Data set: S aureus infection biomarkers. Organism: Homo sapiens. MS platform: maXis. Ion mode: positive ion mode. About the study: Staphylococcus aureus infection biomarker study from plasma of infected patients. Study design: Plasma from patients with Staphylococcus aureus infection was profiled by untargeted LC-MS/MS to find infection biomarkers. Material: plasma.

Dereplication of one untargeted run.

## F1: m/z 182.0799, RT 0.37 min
91.0532:100 C7H7+ benzyl/tropylium
119.0474:73 C8H7O+
136.0740:61 C8H10NO+ tyrosine immonium
123.0426:40 C7H7O2+
107.0478:35 C7H7O+ hydroxybenzyl
95.0470:21 C6H7O+ from *c1ccc(O)cc1
120.0515:12
92.0555:9
103.0515:8
147.0419:7 C9H7O2+
117.0539:5 C5H9O3+
120.0309:5
137.0829:5
118.0667:4
Annotation?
C9H11NO3, seen as [M+H]+; assigned to Tyrosine, NC(Cc1ccc(O)cc1)C(=O)O. Likely class: Carboxylic acids and derivatives. Estimated probability 0.91.
Structure candidates for C9H11NO3 [M+H]+, most likely first: Tyrosine, NC(Cc1ccc(O)cc1)C(=O)O (91%); something else (9%)

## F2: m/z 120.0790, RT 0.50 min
103.0527:100 C8H7+
91.0491:18
104.0550:11
102.0456:9
77.0370:6 C6H5+
102.0295:6
118.0639:6
120.0779:6
76.9799:4
What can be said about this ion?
The ion is C8H10N+. Estimated probability 0.92.

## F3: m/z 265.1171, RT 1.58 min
130.0477:100 C5H8NO3+ from *C(CCC(N)=O)C(=O)O
91.0526:35 C7H7+ benzyl/tropylium
84.0432:34 C4H6NO+
136.0738:12 C8H10NO+ from *NC(=O)Cc1ccccc1
129.0652:8 C5H9N2O2+
92.0559:6
102.0577:5
131.0490:4
147.0554:3
137.0812:3
104.9839:3
184.0354:3
Which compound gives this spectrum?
C13H16N2O4, seen as [M+H]+; assigned to Phenylacetylglutamine, NC(=O)CCC(NC(=O)Cc1ccccc1)C(=O)O. Likely class: Carboxylic acids and derivatives. Estimated probability 0.90.
Structure candidates for C13H16N2O4 [M+H]+, most likely first: Phenylacetylglutamine, NC(=O)CCC(NC(=O)Cc1ccccc1)C(=O)O (90%); something else (10%)

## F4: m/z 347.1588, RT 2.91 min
273.1216:100 C15H17N2O3+
227.1167:38 C14H15N2O+
287.1379:36 C16H19N2O3+
274.1175:24
255.1150:24
245.1265:17 C14H17N2O2+
329.1455:17 C18H21N2O4+
228.1100:16
315.1349:12 C17H19N2O4+
288.1371:11
228.0953:11
316.1393:9
259.1403:8
199.1190:8
Which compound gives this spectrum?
Likely formula C18H22N2O5 ([M+H]+, ion C18H23N2O5+). Estimated probability 0.92.

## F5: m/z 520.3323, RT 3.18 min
133.0844:100 C6H13O3+ from *CCOCCOCCO
177.1111:38 C8H17O4+ from *CCOCCOCCOCCO
89.0573:27
503.3078:18 C22H47O12+
221.1352:8 C10H21O5+ from *CCOCCOCCOCCOCCO
134.0895:8
459.2805:6 C20H43O11+ from *OCCOCCOCCOCCOCCOCCOCCOCCOCCOCCO
504.3108:4
265.1637:4 C12H25O6+ from *CCOCCOCCOCCOCCOCCO
309.1934:4
327.1990:4
175.0934:3
87.0416:3
178.1187:3
Best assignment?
C22H46O12, seen as [M+NH4]+; assigned to undecaethylene glycol, OCCOCCOCCOCCOCCOCCOCCOCCOCCOCCOCCO. Likely class: Organooxygen compounds. Estimated probability 0.92.
Structure candidates for C22H46O12 [M+NH4]+, most likely first: undecaethylene glycol, OCCOCCOCCOCCOCCOCCOCCOCCOCCOCCOCCO (92%); something else (8%)

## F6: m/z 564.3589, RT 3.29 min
133.0843:100 C6H13O3+ from *CCOCCOCCO
177.1110:43 C8H17O4+ from *CCOCCOCCOCCO
89.0584:34 C4H9O2+ from *CCOCCO
547.3317:12 C24H51O13+
221.1339:10 C17H17+
134.0881:6
265.1642:6 C12H25O6+ from *CCOCCOCCOCCOCCOCCO
178.1122:5
131.0674:4
175.0940:3
87.0429:3
309.1926:3
113.0575:3
564.3611:2 precursor
Best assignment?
C24H50O13, seen as [M+NH4]+; assigned to dodecaethylene glycol, OCCOCCOCCOCCOCCOCCOCCOCCOCCOCCOCCOCCO. Likely class: Organooxygen compounds. Estimated probability 0.94.
Structure candidates for C24H50O13 [M+NH4]+, most likely first: dodecaethylene glycol, OCCOCCOCCOCCOCCOCCOCCOCCOCCOCCOCCOCCO (94%); something else (6%)

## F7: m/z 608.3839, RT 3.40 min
133.0851:100 C6H13O3+ from *CCOCCOCCO
177.1109:29 C8H17O4+ from *CCOCCOCCOCCO
89.0588:22 C4H9O2+ from *CCOCCO
87.0440:10 C4H7O2+
279.0649:10
103.0333:8
332.0910:8
403.1366:8
216.0661:7 C12H10NO3+
134.0873:6
592.3786:6
217.0502:6 C12H9O4+
234.0733:6 C12H12NO4+
244.0645:5 C6H14NO9+
What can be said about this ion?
C26H54O14, seen as [M+NH4]+; assigned to HO-PEG13-OH, OCCOCCOCCOCCOCCOCCOCCOCCOCCOCCOCCOCCOCCO. Likely class: Organooxygen compounds. Estimated probability 1.00.
Structure candidates for C26H54O14 [M+NH4]+, most likely first: HO-PEG13-OH, OCCOCCOCCOCCOCCOCCOCCOCCOCCOCCOCCOCCOCCO (100%); something else (0%)

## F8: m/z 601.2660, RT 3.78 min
255.1127:100
301.1164:87 C16H17N2O4+
285.1228:44
301.1506:27
299.1342:19
300.1428:19 C14H22NO6+
256.1158:16
302.1223:16
283.1054:14
393.1412:10
411.1540:9
284.1248:9
224.1046:8 C15H14NO+
267.1093:7
Which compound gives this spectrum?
Likely formula C33H36N4O7 ([M+H]+, ion C33H37N4O7+). Likely class: Tetrapyrroles and derivatives. Estimated probability 0.96.

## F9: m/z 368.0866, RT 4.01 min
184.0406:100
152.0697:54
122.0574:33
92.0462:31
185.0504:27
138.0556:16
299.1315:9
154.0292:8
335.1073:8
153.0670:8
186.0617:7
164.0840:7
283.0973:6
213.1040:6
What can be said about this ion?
C16H15F2N3O3S, seen as [M+H]+; assigned to Pantoprazole sulfide, COc1ccnc(CSc2nc3ccc(OC(F)F)cc3[nH]2)c1OC. Likely class: Benzimidazoles. Estimated probability 0.91.
Structure candidates for C16H15F2N3O3S [M+H]+, most likely first: Pantoprazole sulfide, COc1ccnc(CSc2nc3ccc(OC(F)F)cc3[nH]2)c1OC (91%); something else (9%)

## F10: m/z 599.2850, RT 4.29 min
299.1383:100
313.1560:39
300.1372:23 C21H18NO+
267.1097:21
285.1221:21 C16H17N2O3+
582.2563:19 C34H36N3O6+
296.1275:17 C18H18NO3+
287.1316:14 C11H19N4O5+
241.1326:12 C15H17N2O+
550.2283:11 C33H32N3O5+
286.1364:11 C12H20N3O5+
490.2061:11 C31H28N3O3+
236.1054:10 C16H14NO+
225.1019:10 C14H13N2O+
Best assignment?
Likely formula C34H38N4O6 ([M+H]+, ion C34H39N4O6+). Likely class: Tetrapyrroles and derivatives. Estimated probability 0.94.

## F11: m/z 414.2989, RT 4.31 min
339.2668:100 C24H35O+
321.2562:97 C24H33+
159.1155:79 C12H15+
147.1149:70 C11H15+
161.1316:66 C12H17+
201.1624:65 C15H21+
215.1781:61 C16H23+
177.1261:58 C12H17O+
133.0993:58 C10H13+
145.0994:56 C11H13+
213.1621:53 C16H21+
107.0842:51 C8H11+
135.1153:51 C10H15+
175.1469:45 C13H19+
What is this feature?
The ion is C26H40NO3+. Likely class: Steroids and steroid derivatives. Possibly formed in the source. Estimated probability 1.00.

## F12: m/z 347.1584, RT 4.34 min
241.0958:100 C14H13N2O2+
226.0724:41
255.1121:36 C15H15N2O2+
283.1049:27 C16H15N2O3+
213.1008:23 C13H13N2O+
240.0876:22
227.1159:14 C14H15N2O+
229.0960:14 C13H13N2O2+
242.0990:13
227.0774:9
212.0951:8
256.1169:6
284.1082:6
198.0801:5
What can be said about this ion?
Likely formula C18H22N2O5 ([M+H]+, ion C18H23N2O5+). Estimated probability 0.95.

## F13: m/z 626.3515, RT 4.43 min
414.2988:100 C26H40NO3+
339.2658:39 C24H35O+
415.3032:28
623.0323:26
201.1620:19 C15H21+
321.2567:19 C24H33+
215.1762:15 C16H23+
158.0803:12 C7H12NO3+
340.2723:11
624.0341:10
175.1455:9 C13H19+
161.1312:8 C12H17+
189.1625:7 C14H21+
252.1571:6 C14H22NO3+
Best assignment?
Likely formula C32H51NO11 ([M+H]+, ion C32H52NO11+). Likely class: Steroids and steroid derivatives. Estimated probability 0.94.
Structure candidates for C32H51NO11 [M+H]+, most likely first: Glycochenodeoxycholic acid 3-glucuronide, CC(CCC(=O)NCC(=O)O)C1CCC2C3C(O)CC4CC(OC5OC(C(=O)O)C(O)C(O)C5O)CCC4(C)C3CCC12C (23%); CC(CCC(=O)NCC(=O)O)C1CCC2C3CCC4CC(OC5OC(C(=O)O)C(O)C(O)C5O)CCC4(C)C3CC(O)C12C (in silico) (13%); something else (64%)

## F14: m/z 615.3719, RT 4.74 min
385.3094:100 C26H41O2+
386.3127:39
367.3000:23
403.3197:22 C26H43O3+
349.2850:17
253.1932:16 C19H25+
145.0989:13 C11H13+
215.1784:12 C16H23+
299.1360:10
213.1594:10
227.1794:9 C17H23+
368.2988:9
255.2085:9 C19H27+
241.1931:8 C18H25+
Annotation?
Likely formula C32H54O11 ([M+H]+, ion C32H55O11+). Likely class: Steroids and steroid derivatives. Estimated probability 0.92.

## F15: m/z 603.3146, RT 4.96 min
478.2310:100
479.2373:96 C29H35O6+
447.2122:38 C28H31O5+
480.2435:36
603.3127:14 precursor
406.2089:13 C24H28N3O3+
346.1902:12 C22H24N3O+
448.2166:12
299.1346:11
392.1931:9 C23H26N3O3+
481.2450:8
333.1782:6
419.2199:6
420.2268:5
What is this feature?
Likely formula C34H42N4O6 ([M+H]+, ion C34H43N4O6+). Likely class: Tetrapyrroles and derivatives. Estimated probability 0.96.

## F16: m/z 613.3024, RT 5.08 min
313.1535:100
299.1381:62
596.2747:29 C35H38N3O6+
314.1575:19
300.1423:16
301.1517:13
267.1098:11
597.2803:10
296.1286:10 C18H18NO3+
613.3027:9 precursor
227.1205:8 C7H19N2O6+
315.1694:8
285.1228:7
225.0999:7 C14H13N2O+
What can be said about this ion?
Likely formula C35H40N4O6 ([M+H]+, ion C35H41N4O6+). Likely class: Tetrapyrroles and derivatives. Estimated probability 0.96.
Structure candidates for C35H40N4O6 [M+H]+, most likely first: C=CC1=C(C)C(=Cc2[nH]c(CC3N=C(C=C4NC(=O)C(C)=C4C=C)C(C)=C3CCC(=O)OC)c(CCC(=O)OC)c2C)NC1=O (in silico) (13%); something else (87%)

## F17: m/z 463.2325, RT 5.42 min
191.1053:100 C12H15O2+
205.1218:56 C13H17O2+
217.1223:45 C14H17O2+
141.0180:41 C6H5O4+
287.1971:26 C19H27O2+
192.1083:18
165.0881:15
206.1256:11
231.1385:11 C15H19O2+
149.0594:10 C9H9O2+
245.1520:10 C16H21O2+
218.1226:8
113.0235:8 C5H5O3+
163.0719:8
Which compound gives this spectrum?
The ion is C25H35O8+. Estimated probability 0.98.

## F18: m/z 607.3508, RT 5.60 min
194.1165:100 C11H16NO2+
180.1009:71 C10H14NO2+
357.1794:28
317.1868:22
303.1693:22
358.1860:18
195.1209:12
124.0744:9 C7H10NO+
482.2647:9
181.1041:8
359.1912:8
304.1729:5
318.1868:5
164.0711:3
What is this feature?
Likely formula C34H46N4O6 ([M+H]+, ion C34H47N4O6+). Likely class: Tetrapyrroles and derivatives. Estimated probability 0.96.

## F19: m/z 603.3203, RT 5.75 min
194.1165:100 C11H16NO2+
299.1375:39 C17H19N2O3+
478.2323:28
317.1843:21 C18H25N2O3+
315.1699:17
195.1192:12
479.2360:10
285.1218:10 C16H17N2O3+
300.1426:9
297.1235:4
316.1744:4
318.1889:4
124.0734:4
241.1331:4
Annotation?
Likely formula C34H42N4O6 ([M+H]+, ion C34H43N4O6+). Likely class: Tetrapyrroles and derivatives. Estimated probability 0.97.

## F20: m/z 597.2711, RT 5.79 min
297.1229:100
597.2715:99 precursor
311.1381:96
298.1261:21
312.1422:19
299.1373:13 C17H19N2O3+
313.1532:13 C18H21N2O3+
279.1116:6 C17H15N2O2+
285.1237:5
253.1319:5 C16H17N2O+
465.2298:4 C29H29N4O2+
523.2302:4
237.1039:4
451.2072:3
Which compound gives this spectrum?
Likely formula C34H36N4O6 ([M+H]+, ion C34H37N4O6+). Likely class: Tetrapyrroles and derivatives. Estimated probability 0.91.
Structure candidates for C34H36N4O6 [M+H]+, most likely first: C=CC1=C(C)C(C=c2[nH]c(=Cc3[nH]c(C=C4NC(=O)C(C)=C4C=C)c(C)c3CCC(=O)O)c(CCC(=O)OC)c2C)=NC1=O (in silico) (5%); C=CC1=C(C)C(C=c2[nH]c(=Cc3[nH]c(C=C4NC(=O)C(C)=C4C=C)c(C)c3CCC(=O)OC)c(CCC(=O)O)c2C)=NC1=O (in silico) (5%); something else (90%)

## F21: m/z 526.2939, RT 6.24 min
184.0727:100
186.0761:43 C8H12NO4+
185.0740:36
481.2368:31 C25H38O7P+
385.2733:29 C25H37O3+
195.0000:21
131.0838:20 C10H11+
482.2401:16
98.9821:14 H4O4P+
354.2777:13
105.0690:13 C8H9+
107.0863:11 C8H11+
157.1017:10 C12H13+
171.1166:10 C13H15+
Annotation?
The ion is C27H45NO7P+. Likely class: Glycerophospholipids. Estimated probability 1.00.

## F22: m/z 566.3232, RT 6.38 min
184.0711:100
507.2473:64 C25H41NaO7P+
104.1049:47 C5H14NO+
508.2480:25
146.9780:12
383.2601:7 C25H35O3+
86.0963:6 C5H12N+
566.3232:6 precursor
509.2575:5 C25H43NaO7P+
361.2739:4 C23H37O3+
185.0736:4
124.9916:3
463.2423:3
478.3318:3
What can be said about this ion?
The ion is C28H50NNaO7P+. Likely class: Glycerophospholipids. Estimated probability 1.00.

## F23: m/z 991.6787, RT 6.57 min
496.3429:100
497.3459:29
184.0728:24
991.6912:16
104.1058:11 C5H14NO+
478.3315:6
498.3484:4
479.3343:2
510.3592:1
185.0759:1
599.4468:1
Which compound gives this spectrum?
The ion is C48H101N2O14P2+. Likely class: Glycerophospholipids. Estimated probability 0.98.

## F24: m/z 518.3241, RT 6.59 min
459.2502:100 C21H41NaO7P+
104.1061:34 C5H14NO+
313.2747:26
460.2542:24
146.9811:22 C2H5NaO4P+
184.0730:19
518.3270:10
478.3302:5 C24H49NO6P+
314.2798:5
461.2571:4
86.0956:3
216.9778:3
415.2247:3
105.1110:3
Identity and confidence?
[M+Na]+ of LPC 16:0, C24H50NO7P. Estimated probability 0.96.

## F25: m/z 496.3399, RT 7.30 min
184.0731:100
104.1055:13 C5H14NO+
299.0649:13
125.0009:8 C2H6O4P+
185.0753:7
313.2773:7
281.0505:3
478.3269:3
105.1088:3
300.0560:2
479.3279:2
98.9779:2
184.0392:2
186.0734:2
Which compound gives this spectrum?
The ion is C24H51NO7P+. Likely class: Glycerophospholipids. Estimated probability 0.99.

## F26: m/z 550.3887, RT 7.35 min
184.0737:100
104.1055:15 C5H14NO+
550.3905:10
125.0005:4 C2H6O4P+
185.0773:3
258.1164:3
532.3757:3
86.0957:2
533.3865:2
367.3248:2
186.0786:2
337.2040:1
502.3347:1
281.0538:1
Best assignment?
[M+H]+ of LPC 20:1, C28H56NO7P. Estimated probability 1.00.

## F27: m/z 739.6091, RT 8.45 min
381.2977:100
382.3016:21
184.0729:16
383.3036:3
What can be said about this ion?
The ion is C42H84NaO8+. Estimated probability 0.96.

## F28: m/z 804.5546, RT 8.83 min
184.0724:100
621.4863:71
146.9807:55 C2H5NaO4P+
745.4802:35 C41H71NaO8P+
804.5545:32 precursor
622.4912:31
746.4821:14
599.5047:13
313.2744:9 C19H37O3+
623.5009:9
747.4908:6 C41H73NaO8P+
600.5064:5
489.2397:4
86.0949:3
Identity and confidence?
The ion is C44H80NNaO8P+. Likely class: Glycerophospholipids. Estimated probability 0.98.

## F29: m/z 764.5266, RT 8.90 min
184.0726:100
623.5020:21 C41H67O4+
624.5065:13 C37H71NO4P+
185.0745:9
186.0787:4
124.9981:2
354.2811:2
109.1005:2
239.2376:2
625.5151:2
313.2722:2
131.0840:1
282.2752:1
119.0822:1
What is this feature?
The ion is C43H75NO8P+. Likely class: Glycerophospholipids. Estimated probability 0.92.

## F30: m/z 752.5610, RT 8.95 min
184.0718:100 C5H15NO4P+
361.2722:45 C23H37O3+
146.9794:12
362.2780:9
203.1749:7
392.2919:6
185.0746:6
307.2991:6 C21H39O+
571.4679:6 C37H63O4+
695.4570:4
549.4883:4
269.2251:3
186.0746:3
611.5407:3
What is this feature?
The ion is C43H79NO7P+. Likely class: Glycerophospholipids. Estimated probability 0.99.

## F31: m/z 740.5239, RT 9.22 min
599.5030:100 C39H67O4+
184.0727:85
313.2735:78 C19H37O3+
600.5068:52 C35H71NO4P+
314.2784:20
203.1787:16 C15H23+
330.2795:16 C22H36NO+
239.2374:11 C16H31O+
601.5159:10 C39H69O4+
603.5328:7 C39H71O4+
269.2218:7 C20H29+
282.2772:5 C18H36NO+
95.0837:5 C7H11+
270.2255:4
What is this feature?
The ion is C41H75NO8P+. Likely class: Glycerophospholipids. Estimated probability 1.00.

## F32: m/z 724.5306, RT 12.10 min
361.2719:100 C23H37O3+
279.2689:32 C19H35O+
364.2603:30
362.2768:28
269.2278:18 C20H29+
203.1785:16 C15H23+
133.0995:14 C10H13+
95.0844:12 C7H11+
119.0832:11 C9H11+
135.1145:11 C10H15+
266.2841:10 C18H36N+
157.1004:10 C12H13+
131.0830:9 C10H11+
201.1597:7
What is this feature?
The ion is C41H75NO7P+. Likely class: Glycerophospholipids. Estimated probability 1.00.
